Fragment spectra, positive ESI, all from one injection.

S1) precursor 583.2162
107.049	5	C7H7O+
119.049	2
137.059	100	C8H9O2+
138.062	3
143.049	5	C10H7O+
147.044	5	C9H7O2+
149.059	4
151.039	8	C8H7O3+
153.055	7	C8H9O3+
161.060	7	C10H9O2+
163.039	3
167.070	32	C9H11O3+
173.060	6	C11H9O2+
175.076	4	C11H11O2+
177.055	7	C10H9O3+
179.070	15	C10H11O3+
181.049	27	C9H9O4+
191.070	10	C11H11O3+
203.070	10	C12H11O3+
205.086	7	C12H13O3+
207.064	11	C11H11O4+
209.081	12	C11H13O4+
233.080	9	C13H13O4+
235.097	6	C13H15O4+
355.117	6	C20H19O6+
357.132	20	C20H21O6+
387.143	12	C21H23O7+ loss of C10H12O4
Result: Composition C31H35O11+; not identified further. Class: Furanoid lignans. RT = 575 s

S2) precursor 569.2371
104.107	8
121.028	5	C7H5O2+
137.059	16	C8H9O2+
147.044	5	C9H7O2+
151.039	6	C8H7O3+
151.075	6	C9H11O2+
153.054	30	C8H9O3+
161.059	7	C10H9O2+
167.070	16	C9H11O3+
179.070	5	C10H11O3+
184.073	19	C9H12O4+•
189.091	6	C12H13O2+
193.086	7	C11H13O3+
253.085	17	C16H13O3+
253.122	9	C17H17O2+
281.117	13	C18H17O3+
283.096	7	C17H15O4+
297.111	5	C18H17O4+
299.127	17	C18H19O4+
309.111	12	C19H17O4+
310.118	6
313.106	23	C18H17O5+
313.143	12	C19H21O4+
327.121	100	C19H19O5+
328.126	15
331.153	12	C19H23O5+
341.137	12	C20H21O5+
359.147	36	C20H23O6+
Result: Composition C31H37O10+; not identified further. RT = 575 s

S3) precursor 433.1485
107.049	9	C7H7O+
145.064	2
147.080	6	C10H11O+
161.060	4
167.070	30	C9H11O3+
175.075	11	C11H11O2+
181.049	100	C9H9O4+
182.052	4
191.070	2
193.085	8	C11H13O3+
195.064	4
201.054	5	C12H9O3+
203.070	8	C12H11O3+
205.086	3
207.065	7	C11H11O4+
208.072	3
209.080	3
221.081	28	C12H13O4+
233.081	8	C13H13O4+
235.096	21	C13H15O4+ loss of C9H10O5
249.075	6	C13H13O5+ loss of C9H12O4
403.137	3
Result: Composition C22H25O9+; not identified further. RT = 576 s

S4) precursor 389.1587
65.039	15	C5H5+
93.033	25	C6H5O+
111.044	18	C6H7O2+
121.028	29	C7H5O2+
125.060	29	C7H9O2+
137.059	19	C8H9O2+
153.054	89	C8H9O3+
167.070	26	C9H11O3+
181.049	29	C9H9O4+
219.101	21	C13H15O3+ loss of C8H10O4
240.078	25	C15H12O3+•
253.086	81	C16H13O3+ loss of C5H12O4
253.122	50	C17H17O2+ loss of C4H8O5
281.081	16
281.117	34	C18H17O3+ loss of C3H8O4
283.096	27	C17H15O4+ loss of C4H10O3
284.103	15	C17H16O4+•
285.112	19	C17H17O4+ loss of C4H8O3
298.118	17
299.127	37	C18H19O4+ loss of C3H6O3
309.112	33	C19H17O4+ loss of C2H8O3
310.119	27	C19H18O4+•
313.107	66	C18H17O5+ loss of C3H8O2
313.143	33	C19H21O4+ loss of C2H4O3
327.122	100	C19H19O5+ loss of C2H6O2
328.127	22
331.152	20	C19H23O5+ loss of C2H2O2
341.137	16	C20H21O5+ loss of CH4O2
Result: Ion formula probably C21H25O7+. RT = 578 s

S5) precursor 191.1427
57.070	15	C4H9+ loss of C9H10O
59.049	87	C3H7O+ loss of C10H12
73.065	9	C4H9O+ loss of C9H10
101.060	11
103.054	4	C8H7+ loss of C5H12O
105.963	5
107.085	10	C8H11+ loss of C5H8O
108.904	5
109.101	5	C8H13+ loss of C5H6O
121.065	2
121.101	7	C9H13+ loss of C4H6O
131.049	10
133.101	100	C10H13+ loss of C3H6O
134.104	6
135.080	2
137.096	19	C9H13O+ loss of C4H6
145.101	2
148.052	2
149.023	29
149.133	11	C11H17+ loss of C2H2O
149.931	5
150.027	6
163.075	9
173.096	4
173.132	7	C13H17+ loss of H2O
191.142	10	C13H19O+ precursor
Result: Composition C13H19O+; not identified further. RT = 578 s

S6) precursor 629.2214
131.049	4	C9H7O+
133.065	5	C9H9O+
137.060	18	C8H9O2+
147.044	13	C9H7O2+
149.060	10	C9H9O2+
153.053	15	C8H9O3+
155.070	11	C8H11O3+
161.059	25	C10H9O2+
165.055	5	C9H9O3+
167.070	34	C9H11O3+
177.054	21	C10H9O3+
179.070	83	C10H11O3+
181.049	100	C9H9O4+
182.093	9
183.065	10	C9H11O4+
191.070	25	C11H11O3+
193.085	5	C11H13O3+
195.065	10	C10H11O4+
203.070	12	C12H11O3+
205.086	4	C12H13O3+
207.065	22	C11H11O4+
208.071	5
209.080	20	C11H13O4+
210.088	12	C11H14O4+•
221.080	26	C12H13O4+
233.081	16	C13H13O4+
295.096	4
355.117	28	C20H19O6+
Result: C32H37O13+; most likely C32H36O13 as [M+H]+. No structure assigned. Class: Furanoid lignans. RT = 578 s

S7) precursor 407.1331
93.034	3
95.049	3
105.033	3
123.044	4
133.065	4	C9H9O+
137.060	15	C8H9O2+
151.039	3
151.075	5	C9H11O2+
153.055	11	C8H9O3+
154.062	3
155.070	8	C8H11O3+
161.059	6	C10H9O2+
165.054	17	C9H9O3+
166.062	5
167.070	12	C9H11O3+
177.054	7	C10H9O3+
179.070	8	C10H11O3+
180.078	32	C10H12O3+•
181.049	62	C9H9O4+
181.084	3
182.054	4
193.050	8	C10H9O4+
207.065	11	C11H11O4+
208.073	100	C11H12O4+•
209.077	6
219.102	4
225.076	4	C11H13O5+ loss of C9H10O4
226.083	17	C11H14O5+•
Result: C20H23O9+; most likely C20H22O9 as [M+H]+. No structure assigned. RT = 579 s.
Chance of each structure for C20H22O9 [M+H]+: COc1cc(C(=O)C(CO)Oc2c(OC)cc(C=O)cc2OC)cc(OC)c1O (in silico): 0.13; none of these: 0.87

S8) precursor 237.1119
57.070	4
89.060	19	C4H9O2+ loss of C9H8O2
91.054	3
93.070	3
95.085	4
105.070	5	C8H9+ loss of C5H8O4
109.101	5	C8H13+ loss of C5H4O4
121.101	4
131.086	10	C10H11+ loss of C3H6O4
133.101	3
145.101	4	C11H13+ loss of C2H4O4
159.080	8	C11H11O+ loss of C2H6O3
159.117	4	C12H15+ loss of CH2O4
161.133	9
163.075	5	C10H11O2+ loss of C3H6O2
174.068	10
175.075	78	C11H11O2+ loss of C2H6O2
175.147	3
176.079	4
179.143	4
189.091	41	C12H13O2+ loss of CH4O2
191.070	5	C11H11O3+ loss of C2H6O
191.107	4	C12H15O2+ loss of CH2O2
201.091	16	C13H13O2+ loss of 2 H2O
201.163	18
219.101	100	C13H15O3+ loss of H2O
219.174	14
220.106	9
Result: C13H17O4+; most likely C13H16O4 as [M+H]+. No structure assigned. RT = 579 s.
Chance of each structure for C13H16O4 [M+H]+: COc1cc(C2OCC3COCC32)ccc1O: 0.17; COc1cc(C23COCC2COC3)ccc1O: 0.14; none of these: 0.69

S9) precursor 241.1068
59.049	3
91.054	3
93.070	9	C7H9+ loss of C5H8O5
103.075	4	C5H11O2+ loss of C7H6O3
107.049	3
121.064	12	C8H9O+ loss of C4H8O4
137.097	3
138.068	2
140.047	3
141.958	4
149.060	3
166.062	2
167.069	4
181.050	9	C9H9O4+ loss of C3H8O
181.086	100	C10H13O3+ loss of C2H4O2
182.090	4
200.201	24
232.241	2
Result: C12H17O5+; most likely C12H16O5 as [M+H]+. No structure assigned. RT = 579 s

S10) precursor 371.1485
101.060	20	C5H9O2+
107.049	20	C7H7O+
111.044	29	C6H7O2+
151.039	10	C8H7O3+
151.075	11	C9H11O2+
153.054	9	C8H9O3+
157.065	20	C11H9O+
161.060	10	C10H9O2+
167.070	100	C9H11O3+
175.075	23	C11H11O2+ loss of C10H12O4
177.055	10	C10H9O3+ loss of C11H14O3
181.050	56	C9H9O4+ loss of C12H14O2
187.075	34	C12H11O2+ loss of C9H12O4
189.091	45	C12H13O2+ loss of C9H10O4
221.079	36
249.092	11
252.078	20	C16H12O3+•
261.091	18	C18H13O2+ loss of C3H10O4
277.086	22	C18H13O3+ loss of C3H10O3
281.117	20	C18H17O3+ loss of C3H6O3
293.081	10	C18H13O4+ loss of C3H10O2
293.115	10
296.104	24	C18H16O4+•
309.112	20	C19H17O4+ loss of C2H6O2
311.127	17	C19H19O4+ loss of C2H4O2
321.113	16	C20H17O4+ loss of CH6O2
339.122	40	C20H19O5+ loss of CH4O
371.149	37	C21H23O6+ precursor
Result: Composition C21H23O6+; not identified further. RT = 580 s

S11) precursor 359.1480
75.026	21
121.028	45	C7H5O2+
125.060	17	C7H9O2+
137.059	17	C8H9O2+
153.055	37	C8H9O3+
225.091	15	C15H13O2+ loss of C5H10O4
237.091	19	C16H13O2+ loss of C4H10O4
238.098	16	C16H14O2+•
240.078	32	C15H12O3+•
253.086	100	C16H13O3+ loss of C4H10O3
253.122	46	C17H17O2+ loss of C3H6O4
254.092	19
255.102	14	C16H15O3+ loss of C4H8O3
266.092	17
281.081	23	C17H13O4+ loss of C3H10O2
281.117	34	C18H17O3+ loss of C2H6O3
283.097	37	C17H15O4+ loss of C3H8O2
284.104	19	C17H16O4+•
285.112	17	C17H17O4+ loss of C3H6O2
298.119	21	C18H18O4+•
299.127	41	C18H19O4+ loss of C2H4O2
309.112	32	C19H17O4+ loss of CH6O2
310.118	20	C19H18O4+•
313.107	68	C18H17O5+ loss of C2H6O
313.143	40	C19H21O4+ loss of CH2O2
327.122	88	C19H19O5+ loss of CH4O
328.127	15
341.139	14	C20H21O5+ loss of H2O
Result: C20H23O6+; most likely C20H22O6 as [M+H]+. No structure assigned. Class: 2-arylbenzofuran flavonoids. RT = 580 s.
Chance of each structure for C20H22O6 [M+H]+: COc1cc(-c2cc3cc(CCCO)cc(OC)c3o2)cc(OC)c1O: 0.49; none of these: 0.51

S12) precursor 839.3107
131.049	7	C9H7O+
137.059	15	C8H9O2+
145.064	5	C10H9O+
147.044	5	C9H7O2+
151.075	9	C9H11O2+
153.054	6	C8H9O3+
155.070	9	C8H11O3+
167.070	100	C9H11O3+
173.059	20	C11H9O2+
177.055	6	C10H9O3+
179.070	5	C10H11O3+
181.049	68	C9H9O4+
183.065	10	C9H11O4+
191.070	13	C11H11O3+
195.065	6	C10H11O4+
201.054	7	C12H9O3+
203.070	18	C12H11O3+
205.086	12	C12H13O3+
207.065	11	C11H11O4+
209.081	10	C11H13O4+
217.085	8	C13H13O3+
219.065	25	C12H11O4+
233.081	24	C13H13O4+
234.088	19	C13H14O4+•
235.096	20	C13H15O4+
357.130	10
385.129	10	C21H21O7+
387.143	10	C21H23O7+
Result: Composition C43H51O17+; not identified further. RT = 580 s

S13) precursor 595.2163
120.057	7
137.060	9	C8H9O2+
145.065	3
148.052	11	C9H8O2+•
161.060	7	C10H9O2+
165.054	8	C9H9O3+
167.070	77	C9H11O3+
173.060	16	C11H9O2+
175.076	3
177.054	6	C10H9O3+
181.049	100	C9H9O4+
182.053	7
191.070	6	C11H11O3+
205.085	11	C12H13O3+
207.065	6	C11H11O4+
208.074	8
209.081	5	C11H13O4+
220.072	7
221.080	5	C12H13O4+
233.081	9	C13H13O4+
235.096	24	C13H15O4+
340.128	14
370.140	27	C21H22O6+•
385.127	4
387.144	8	C21H23O7+
415.139	9	C22H23O8+ loss of C10H12O3
416.146	7
417.154	3
Result: Composition C32H35O11+; not identified further. RT = 581 s

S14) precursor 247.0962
131.049	2
132.057	5
147.080	2
159.080	12	C11H11O+ loss of C3H4O3
161.059	15	C10H9O2+ loss of C4H6O2
161.096	6	C11H13O+ loss of C3H2O3
175.075	16	C11H11O2+ loss of C3H4O2
176.083	100	C11H12O2+•
177.087	6
187.075	15	C12H11O2+ loss of C2H4O2
189.091	6	C12H13O2+ loss of C2H2O2
190.062	42	C11H10O3+•
191.106	16	C12H15O2+ loss of C2O2
219.101	3
229.085	48	C14H13O3+ loss of H2O
247.096	12	C14H15O4+ precursor
Result: Composition C14H15O4+; not identified further. RT = 581 s

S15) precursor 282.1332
129.069	3
131.049	3
147.080	3
149.060	3
151.075	4
157.065	9	C11H9O+ loss of C3H11NO4
159.080	12	C11H11O+ loss of C3H9NO4
161.059	11	C10H9O2+ loss of C4H11NO3
161.096	8	C11H13O+ loss of C3H7NO4
163.075	3
165.054	6	C9H9O3+ loss of C5H11NO2
165.091	37	C10H13O2+ loss of C4H7NO3
166.099	16	C10H14O2+•
175.075	15	C11H11O2+ loss of C3H9NO3
176.083	100	C11H12O2+•
177.054	3
177.087	7
180.078	26	C10H12O3+•
187.075	13	C12H11O2+ loss of C2H9NO3
189.091	9	C12H13O2+ loss of C2H7NO3
190.062	38	C11H10O3+•
191.068	4
191.106	15	C12H15O2+ loss of C2H5NO3
193.086	14	C11H13O3+ loss of C3H7NO2
194.094	10
201.091	3
208.073	19	C11H12O4+•
235.094	2
Result: Composition C14H20NO5+; not identified further. RT = 581 s

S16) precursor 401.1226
56.975	2
107.049	7	C7H7O+
118.949	3
131.049	3
137.060	3
139.038	3
153.054	4
159.044	6	C10H7O2+
159.081	4
161.059	23	C10H9O2+
163.075	4	C10H11O2+
167.033	6	C8H7O4+
167.070	60	C9H11O3+
181.049	100	C9H9O4+
183.066	4	C9H11O4+
189.054	6	C11H9O3+
191.070	12	C11H11O3+
193.086	6	C11H13O3+
195.065	46	C10H11O4+
201.053	3
203.071	4
217.086	13	C13H13O3+ loss of C8H8O5
219.064	3
221.080	51	C12H13O4+ loss of C9H8O4
222.083	4
301.070	5	C16H13O6+ loss of C5H8O2
341.101	7	C19H17O6+ loss of C2H4O2
Result: C21H21O8+; most likely C21H20O8 as [M+H]+. No structure assigned. RT = 581 s

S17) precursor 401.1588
107.049	23	C7H7O+
137.060	5	C8H9O2+
159.080	12	C11H11O+
161.059	17	C10H9O2+
167.034	7	C8H7O4+
167.070	100	C9H11O3+
177.054	7	C10H9O3+
181.049	78	C9H9O4+
187.076	13	C12H11O2+
191.070	11	C11H11O3+
193.086	14	C11H13O3+
195.065	33	C10H11O4+
205.085	12	C12H13O3+ loss of C10H12O4
217.085	66	C13H13O3+ loss of C9H12O4
219.064	6	C12H11O4+ loss of C10H14O3
219.102	11	C13H15O3+ loss of C9H10O4
221.080	54	C12H13O4+ loss of C10H12O3
247.097	6	C14H15O4+ loss of C8H10O3
271.094	6
291.101	7	C19H15O3+ loss of C3H10O4
315.085	23	C17H15O6+ loss of C5H10O
323.126	6	C20H19O4+ loss of C2H6O3
330.109	28	C18H18O6+•
343.116	7	C19H19O6+ loss of C3H6O
351.122	7	C21H19O5+ loss of CH6O2
355.117	6	C20H19O6+ loss of C2H6O
368.124	7
383.149	12	C22H23O6+ loss of H2O
Result: Composition C22H25O7+; not identified further. RT = 582 s.
Chance of each structure: syringaresinol, COc1cc(C2OCC3C(c4cc(OC)c(O)c(OC)c4)OCC23)cc(OC)c1O as [M+H-H2O]+: 0.30; C=C1C(=C)C(c2cc(OC)c(O)c(OC)c2)OC1c1cc(OC)c(O)c(OC)c1 as [M+H]+: 0.09; none of these: 0.61

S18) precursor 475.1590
121.064	4	C8H9O+
151.039	65	C8H7O3+
153.054	8	C8H9O3+
161.059	7	C10H9O2+
167.070	19	C9H11O3+
173.059	4	C11H9O2+
175.075	15	C11H11O2+
177.055	6	C10H9O3+
178.063	26	C10H10O3+•
181.049	6	C9H9O4+
191.070	14	C11H11O3+
195.065	5	C10H11O4+
196.073	5
203.070	15	C12H11O3+
207.065	5	C11H11O4+
219.064	5	C12H11O4+
221.081	5	C12H13O4+
233.081	8	C13H13O4+
247.059	17	C13H11O5+
249.076	5	C13H13O5+
251.091	92	C13H15O5+
261.075	8	C14H13O5+
279.086	100	C14H15O6+ loss of C10H12O4
280.088	5
307.097	4	C19H15O4+ loss of C5H12O6
335.089	6
355.116	13
367.116	12	C21H19O6+ loss of C3H8O4
Result: Ion formula probably C24H27O10+. RT = 582 s

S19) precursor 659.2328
107.049	5	C7H7O+
137.059	7	C8H9O2+
147.080	3
153.054	3
161.059	3
165.054	2
167.070	30	C9H11O3+
175.075	11	C11H11O2+
181.049	100	C9H9O4+
182.053	6
191.070	2
195.064	9	C10H11O4+
201.054	3
203.070	8	C12H11O3+
205.086	2
207.065	7	C11H11O4+
207.101	5	C12H15O3+
208.073	4
209.080	4	C11H13O4+
217.085	4
219.065	3
221.080	6	C12H13O4+
225.075	2
233.080	11	C13H13O4+
235.096	62	C13H15O4+
236.099	5
279.086	2
385.125	2
Result: Composition C33H39O14+; not identified further. Class: Furanoid lignans. RT = 583 s

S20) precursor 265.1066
117.070	9	C9H9+ loss of C5H8O5
129.070	9	C10H9+ loss of C4H8O5
135.080	6	C9H11O+ loss of C5H6O4
145.065	39	C10H9O+ loss of C4H8O4
149.060	6	C9H9O2+ loss of C5H8O3
151.076	7	C9H11O2+ loss of C5H6O3
152.046	6
157.065	9	C11H9O+ loss of C3H8O4
159.080	18	C11H11O+ loss of C3H6O4
161.059	9	C10H9O2+ loss of C4H8O3
161.096	7	C11H13O+ loss of C3H4O4
165.054	28	C9H9O3+ loss of C5H8O2
165.091	100	C10H13O2+ loss of C4H4O3
166.099	35	C10H14O2+•
173.060	43	C11H9O2+ loss of C3H8O3
174.065	6
175.075	7	C11H11O2+ loss of C3H6O3
176.083	32	C11H12O2+•
177.090	8	C11H13O2+ loss of C3H4O3
180.078	55	C10H12O3+•
187.075	7	C12H11O2+ loss of C2H6O3
190.062	28	C11H10O3+•
191.107	6	C12H15O2+ loss of C2H2O3
193.086	11	C11H13O3+ loss of C3H4O2
194.093	8
205.086	25	C12H13O3+ loss of C2H4O2
208.073	13	C11H12O4+•
217.085	23	C13H13O3+ loss of CH4O2
Result: Composition C14H17O5+; not identified further. RT = 584 s

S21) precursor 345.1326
75.026	28
111.044	11	C6H7O2+
137.059	8	C8H9O2+
139.039	16	C7H7O3+
188.083	11	C12H12O2+•
191.071	8	C11H11O3+ loss of C8H10O3
239.070	17	C15H11O3+ loss of C4H10O3
239.105	14
241.085	8	C15H13O3+ loss of C4H8O3
253.086	8	C16H13O3+ loss of C3H8O3
253.122	7	C17H17O2+ loss of C2H4O4
267.101	43	C17H15O3+ loss of C2H6O3
268.073	8
269.080	12	C16H13O4+ loss of C3H8O2
271.097	9	C16H15O4+ loss of C3H6O2
284.103	16	C17H16O4+•
285.112	7	C17H17O4+ loss of C2H4O2
286.083	8
286.219	21
295.096	16	C18H15O4+ loss of CH6O2
296.102	18
299.091	100	C17H15O5+ loss of C2H6O
299.127	15	C18H19O4+ loss of CH2O2
300.096	9
304.230	10
313.105	26	C18H17O5+ loss of CH4O
327.120	19
345.133	7	C19H21O6+ precursor
Result: C19H21O6+; most likely C19H20O6 as [M+H]+. No structure assigned. RT = 584 s

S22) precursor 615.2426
121.028	6	C7H5O2+
137.059	8	C8H9O2+
153.054	31	C8H9O3+
167.070	31	C9H11O3+
168.074	10
173.059	7	C11H9O2+
177.054	12	C10H9O3+
181.049	51	C9H9O4+
182.053	7
189.090	6	C12H13O2+
191.070	16	C11H11O3+
207.065	8	C11H11O4+
208.073	9
209.080	11	C11H13O4+
253.086	15	C16H13O3+
253.122	6	C17H17O2+
281.117	9	C18H17O3+
283.096	6	C17H15O4+
299.126	14	C18H19O4+
309.111	9	C19H17O4+
313.106	17	C18H17O5+
313.143	9	C19H21O4+
327.122	100	C19H19O5+
328.127	15
331.153	12	C19H23O5+
341.137	13	C20H21O5+
359.147	59	C20H23O6+
360.150	7
Result: C32H39O12+; most likely C32H38O12 as [M+H]+. No structure assigned. RT = 585 s

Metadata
Listed for the study as a whole: Aspergillaceae sp., Meruliaceae sp.
Acquired on: Q Exactive Plus
Preparation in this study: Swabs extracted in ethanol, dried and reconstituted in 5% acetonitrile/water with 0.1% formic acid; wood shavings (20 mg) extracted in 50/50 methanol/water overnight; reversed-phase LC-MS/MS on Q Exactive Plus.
This injection: material: unwetted wood shavings; extract: 50/50 methanol/water
Data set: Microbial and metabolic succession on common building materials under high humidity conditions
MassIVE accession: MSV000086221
